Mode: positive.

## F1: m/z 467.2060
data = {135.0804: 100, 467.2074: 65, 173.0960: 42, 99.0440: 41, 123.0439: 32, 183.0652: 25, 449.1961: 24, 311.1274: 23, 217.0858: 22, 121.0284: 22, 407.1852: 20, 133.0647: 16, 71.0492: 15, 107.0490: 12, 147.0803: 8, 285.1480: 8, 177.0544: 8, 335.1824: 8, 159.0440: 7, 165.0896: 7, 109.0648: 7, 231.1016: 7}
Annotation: The ion is C27H31O7+. (p = 0.97). tR 286 s.
Assigned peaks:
- 71.0492 C4H7O+
- 99.0440 C5H7O2+
- 107.0490 C7H7O+
- 109.0648 C7H9O+
- 121.0284 C7H5O2+
- 123.0439 C7H7O2+
- 133.0647 C9H9O+
- 135.0804 C9H11O+
- 147.0803 C10H11O+
- 159.0440 C10H7O2+
- 173.0960 C12H13O+
- 177.0544 C10H9O3+
- 183.0652 C9H11O4+
- 217.0858 C13H13O3+
- 231.1016 C14H15O3+
- 285.1480 C18H21O3+ (C9H10O4 lost)
- 311.1274 C19H19O4+ (C8H12O3 lost)
- 407.1852 C25H27O5+ (C2H4O2 lost)
- 449.1961 C27H29O6+ (H2O lost)
- 467.2074 C27H31O7+ (precursor)

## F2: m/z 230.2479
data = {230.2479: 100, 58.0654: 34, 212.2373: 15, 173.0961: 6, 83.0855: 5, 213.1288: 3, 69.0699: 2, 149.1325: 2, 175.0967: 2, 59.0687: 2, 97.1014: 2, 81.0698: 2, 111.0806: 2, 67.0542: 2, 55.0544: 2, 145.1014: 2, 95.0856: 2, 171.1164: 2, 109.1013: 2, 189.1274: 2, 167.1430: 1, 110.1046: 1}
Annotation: Likely formula C14H31NO ([M+H]+, ion C14H32NO+). (p = 0.82). tR 285 s.
Assigned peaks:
- 55.0544 C4H7+ (C10H25NO lost)
- 58.0654 C3H8N+ (C11H24O lost)
- 67.0542 C5H7+ (C9H25NO lost)
- 69.0699 C5H9+ (C9H23NO lost)
- 81.0698 C6H9+ (C8H23NO lost)
- 83.0855 C6H11+ (C8H21NO lost)
- 95.0856 C7H11+ (C7H21NO lost)
- 97.1014 C7H13+ (C7H19NO lost)
- 109.1013 C8H13+ (C6H19NO lost)
- 212.2373 C14H30N+ (H2O lost)
- 230.2479 C14H32NO+ (precursor)

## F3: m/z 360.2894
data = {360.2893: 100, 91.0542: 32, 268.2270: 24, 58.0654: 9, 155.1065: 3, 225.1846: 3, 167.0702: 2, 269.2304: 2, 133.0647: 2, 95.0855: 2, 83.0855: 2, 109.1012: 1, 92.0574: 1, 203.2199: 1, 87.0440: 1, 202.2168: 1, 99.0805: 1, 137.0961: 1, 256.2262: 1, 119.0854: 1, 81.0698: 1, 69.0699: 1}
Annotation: The ion is C23H38NO2+. Class: Benzene and substituted derivatives. (p = 1.00). tR 291 s.
Assigned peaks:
- 58.0654 C3H8N+
- 83.0855 C6H11+
- 91.0542 C7H7+
- 95.0855 C7H11+
- 109.1012 C8H13+
- 133.0647 C9H9O+
- 155.1065 C9H15O2+
- 225.1846 C14H25O2+ (C9H13N lost)
- 268.2270 C16H30NO2+ (C7H8 lost)
- 360.2893 C23H38NO2+ (precursor)

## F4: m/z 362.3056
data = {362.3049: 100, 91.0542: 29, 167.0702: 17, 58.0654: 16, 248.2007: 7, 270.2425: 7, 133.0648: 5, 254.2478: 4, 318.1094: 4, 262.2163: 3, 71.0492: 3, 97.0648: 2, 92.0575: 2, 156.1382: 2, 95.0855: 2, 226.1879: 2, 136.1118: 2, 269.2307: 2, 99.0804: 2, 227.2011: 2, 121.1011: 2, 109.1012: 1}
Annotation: Likely formula C23H40NO2 ([M]+, ion C23H40NO2+). Class: Benzene and substituted derivatives. (p = 0.91). tR 280 s.
Ranked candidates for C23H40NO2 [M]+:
- C[N+](C)(CCCCCCCCCCCCCC(=O)O)Cc1ccccc1 0.16
- other 0.84
Assigned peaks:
- 58.0654 C3H8N+
- 71.0492 C4H7O+
- 91.0542 C7H7+
- 95.0855 C7H11+
- 97.0648 C6H9O+
- 99.0804 C6H11O+
- 109.1012 C8H13+
- 121.1011 C9H13+
- 133.0648 C9H9O+
- 136.1118 C9H14N+
- 156.1382 C9H18NO+
- 227.2011 C14H27O2+ (C9H13N lost)
- 248.2007 C16H26NO+ (C7H14O lost)
- 254.2478 C16H32NO+ (C7H8O lost)
- 262.2163 C17H28NO+ (C6H12O lost)
- 270.2425 C16H32NO2+ (C7H8 lost)
- 362.3049 C23H40NO2+ (precursor)

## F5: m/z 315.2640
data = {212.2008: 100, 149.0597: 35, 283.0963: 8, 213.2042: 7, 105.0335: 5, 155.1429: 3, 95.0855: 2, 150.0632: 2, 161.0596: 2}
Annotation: The ion is C17H35N2O3+. (p = 0.99). tR 268 s.
Ranked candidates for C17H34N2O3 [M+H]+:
- 2-[3-(decanoylamino)propyl-dimethylazaniumyl]acetate, CCCCCCCCCC(=O)NCCC[N+](C)(C)CC(=O)[O-] 0.53
- other 0.47
Assigned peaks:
- 105.0335 C7H5O+
- 149.0597 C9H9O2+ (C8H26N2O lost)
- 212.2008 C13H26NO+ (C4H9NO2 lost)

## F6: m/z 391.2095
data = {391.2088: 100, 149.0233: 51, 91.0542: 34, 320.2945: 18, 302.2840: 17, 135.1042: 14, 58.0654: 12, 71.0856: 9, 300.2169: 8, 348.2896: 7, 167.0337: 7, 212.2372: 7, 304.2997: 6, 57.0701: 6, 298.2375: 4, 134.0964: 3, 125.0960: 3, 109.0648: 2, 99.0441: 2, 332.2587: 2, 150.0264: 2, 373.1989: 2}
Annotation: The ion is C20H32NaO6+. (p = 0.95). tR 267 s.
Assigned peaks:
- 57.0701 C4H9+
- 71.0856 C5H11+
- 91.0542 C7H7+
- 99.0441 C5H7O2+
- 109.0648 C7H9O+
- 125.0960 C8H13O+
- 149.0233 C8H5O3+
- 167.0337 C8H7O4+
- 373.1989 C20H30NaO5+ (H2O lost)
- 391.2088 C20H32NaO6+ (precursor)

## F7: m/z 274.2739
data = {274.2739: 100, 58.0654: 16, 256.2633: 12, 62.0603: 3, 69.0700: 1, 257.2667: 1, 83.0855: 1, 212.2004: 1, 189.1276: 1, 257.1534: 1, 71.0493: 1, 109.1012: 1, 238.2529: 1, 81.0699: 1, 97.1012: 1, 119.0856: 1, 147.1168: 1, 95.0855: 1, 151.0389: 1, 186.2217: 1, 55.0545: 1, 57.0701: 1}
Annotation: Likely formula C16H35NO2 ([M+H]+, ion C16H36NO2+). (p = 0.82). tR 274 s.
Ranked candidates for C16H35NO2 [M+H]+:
- 2-hydroxy-N,N-dimethyltetradecan-1-amine oxide, CCCCCCCCCCCCC(O)C[N+](C)(C)[O-] 0.23
- other 0.77
Assigned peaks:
- 55.0545 C4H7+
- 58.0654 C3H8N+
- 62.0603 C2H8NO+
- 69.0700 C5H9+
- 71.0493 C4H7O+
- 81.0699 C6H9+ (C10H27NO2 lost)
- 83.0855 C6H11+ (C10H25NO2 lost)
- 95.0855 C7H11+ (C9H25NO2 lost)
- 97.1012 C7H13+ (C9H23NO2 lost)
- 109.1012 C8H13+ (C8H23NO2 lost)
- 186.2217 C12H28N+ (C4H8O2 lost)
- 212.2004 C13H26NO+ (C3H10O lost)
- 238.2529 C16H32N+ (2 H2O lost)
- 256.2633 C16H34NO+ (H2O lost)
- 274.2739 C16H36NO2+ (precursor)

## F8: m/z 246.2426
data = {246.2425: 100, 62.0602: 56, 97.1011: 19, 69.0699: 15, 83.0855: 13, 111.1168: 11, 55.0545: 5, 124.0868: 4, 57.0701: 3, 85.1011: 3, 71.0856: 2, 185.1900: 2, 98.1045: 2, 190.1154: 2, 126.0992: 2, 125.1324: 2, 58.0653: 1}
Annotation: Likely formula C14H31NO2 ([M+H]+, ion C14H32NO2+). (p = 0.86). tR 274 s.
Assigned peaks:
- 55.0545 C4H7+ (C10H25NO2 lost)
- 57.0701 C4H9+ (C10H23NO2 lost)
- 62.0602 C2H8NO+ (C12H24O lost)
- 69.0699 C5H9+ (C9H23NO2 lost)
- 71.0856 C5H11+ (C9H21NO2 lost)
- 83.0855 C6H11+ (C8H21NO2 lost)
- 85.1011 C6H13+ (C8H19NO2 lost)
- 97.1011 C7H13+ (C7H19NO2 lost)
- 111.1168 C8H15+ (C6H17NO2 lost)
- 246.2425 C14H32NO2+ (precursor)

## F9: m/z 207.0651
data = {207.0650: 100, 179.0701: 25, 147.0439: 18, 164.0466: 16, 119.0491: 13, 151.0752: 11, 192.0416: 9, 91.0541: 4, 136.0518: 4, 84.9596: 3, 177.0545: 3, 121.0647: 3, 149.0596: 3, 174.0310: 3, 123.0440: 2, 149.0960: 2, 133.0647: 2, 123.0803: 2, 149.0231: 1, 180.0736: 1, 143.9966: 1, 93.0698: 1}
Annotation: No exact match. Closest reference: 3,4-Dimethoxycinnamic acid, COc1ccc(C=CC(=O)O)cc1OC ([M+H-H2O]+ 191.0703), shifted by +15.9949 (+O). That gives C11H11O4+. The scaffold is a hypothesis. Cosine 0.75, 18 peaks. tR 279 s.
Assigned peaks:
- 91.0541 C7H7+ (C4H4O4 lost)
- 119.0491 C8H7O+ (C3H4O3 lost)
- 121.0647 C8H9O+ (C3H2O3 lost)
- 123.0440 C7H7O2+ (C4H4O2 lost)
- 133.0647 C9H9O+ (C2H2O3 lost)
- 136.0518 C8H8O2+•
- 147.0439 C9H7O2+ (C2H4O2 lost)
- 149.0231 C8H5O3+ (C3H6O lost)
- 149.0596 C9H9O2+ (C2H2O2 lost)
- 151.0752 C9H11O2+ (C2O2 lost)
- 164.0466 C9H8O3+•
- 177.0545 C10H9O3+ (CH2O lost)
- 179.0701 C10H11O3+ (CO lost)
- 192.0416 C10H8O4+•
- 207.0650 C11H11O4+ (precursor)

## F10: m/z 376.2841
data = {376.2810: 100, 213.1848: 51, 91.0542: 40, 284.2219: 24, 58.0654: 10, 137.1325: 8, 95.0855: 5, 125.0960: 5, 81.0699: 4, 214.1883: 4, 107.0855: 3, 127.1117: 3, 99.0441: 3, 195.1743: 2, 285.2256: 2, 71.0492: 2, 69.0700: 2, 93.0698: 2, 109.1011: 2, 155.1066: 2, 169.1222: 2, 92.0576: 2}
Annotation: Unassigned. tR 281 s.

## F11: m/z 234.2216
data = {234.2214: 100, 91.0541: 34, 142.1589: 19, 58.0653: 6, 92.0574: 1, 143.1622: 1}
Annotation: Likely formula C16H27N ([M+H]+, ion C16H28N+). (p = 0.94). tR 267 s.
Assigned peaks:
- 58.0653 C3H8N+ (C13H20 lost)
- 91.0541 C7H7+ (C9H21N lost)
- 142.1589 C9H20N+ (C7H8 lost)
- 234.2214 C16H28N+ (precursor)

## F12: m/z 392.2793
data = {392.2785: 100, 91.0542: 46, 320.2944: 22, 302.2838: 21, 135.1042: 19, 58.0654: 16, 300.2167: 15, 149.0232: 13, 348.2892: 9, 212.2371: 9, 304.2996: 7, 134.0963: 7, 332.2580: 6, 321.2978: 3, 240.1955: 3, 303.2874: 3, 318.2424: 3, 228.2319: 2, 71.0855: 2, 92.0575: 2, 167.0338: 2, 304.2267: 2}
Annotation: The ion is C23H38NO4+. (p = 0.97). tR 268 s.
Assigned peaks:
- 58.0654 C3H8N+
- 71.0855 C5H11+
- 91.0542 C7H7+
- 134.0963 C9H12N+
- 135.1042 C9H13N+•
- 149.0232 C8H5O3+
- 167.0338 C8H7O4+
- 212.2371 C14H30N+ (C9H8O4 lost)
- 228.2319 C14H30NO+ (C9H8O3 lost)
- 240.1955 C14H26NO2+ (C9H12O2 lost)
- 300.2167 C16H30NO4+ (C7H8 lost)
- 302.2838 C21H36N+ (C2H2O4 lost)
- 304.2267 C19H30NO2+ (C4H8O2 lost)
- 304.2996 C21H38N+ (C2O4 lost)
- 318.2424 C20H32NO2+ (C3H6O2 lost)
- 320.2944 C21H38NO+ (C2O3 lost)
- 332.2580 C21H34NO2+ (C2H4O2 lost)
- 348.2892 C22H38NO2+ (CO2 lost)
- 392.2785 C23H38NO4+ (precursor)

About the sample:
Source given for the study: built environment
Mass spectrometer: Q Exactive
Preparation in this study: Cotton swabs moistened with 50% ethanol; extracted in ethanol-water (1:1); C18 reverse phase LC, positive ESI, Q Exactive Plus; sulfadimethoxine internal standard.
Extract: 50% ethanol
Setting: research building
Material: metal surface swab
Surface location: garbage_can
Method: C18 positive ESI Q Exactive Plus
Title: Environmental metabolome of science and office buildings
Keywords: built environment
Repository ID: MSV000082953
